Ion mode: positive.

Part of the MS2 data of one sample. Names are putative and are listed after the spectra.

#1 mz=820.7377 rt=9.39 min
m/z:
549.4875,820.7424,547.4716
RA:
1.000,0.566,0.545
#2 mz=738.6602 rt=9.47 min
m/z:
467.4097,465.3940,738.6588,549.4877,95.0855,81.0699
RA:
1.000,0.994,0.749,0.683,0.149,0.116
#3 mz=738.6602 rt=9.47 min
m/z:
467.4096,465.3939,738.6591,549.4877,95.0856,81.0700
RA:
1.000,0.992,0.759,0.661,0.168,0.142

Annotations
1 (820.7377): C51H98NO6+; most likely C51H94O6 as [M+NH4]+. No structure assigned. Likely class: Glycerolipids.
Peaks: m/z 820.7424 precursor | m/z 549.4875 C35H65O4+ | m/z 547.4716 C35H63O4+
2 (738.6602): [M+NH4]+ of TG 42:1, C45H84O6 (rule-based lipid annotation).
Peaks: m/z 738.6588 precursor | m/z 549.4877 C35H65O4+ (loss of C10H23NO2) | m/z 467.4097 C29H55O4+ | m/z 465.3940 C29H53O4+ | m/z 95.0855 C7H11+ | m/z 81.0699 C6H9+
3 (738.6602): triacylglycerol; TG 42:1; C45H84O6; [M+NH4]+.
Peaks: m/z 738.6591 precursor | m/z 549.4877 C35H65O4+ (loss of C10H23NO2) | m/z 467.4096 C29H55O4+ | m/z 465.3939 C29H53O4+ | m/z 95.0856 C7H11+ | m/z 81.0700 C6H9+
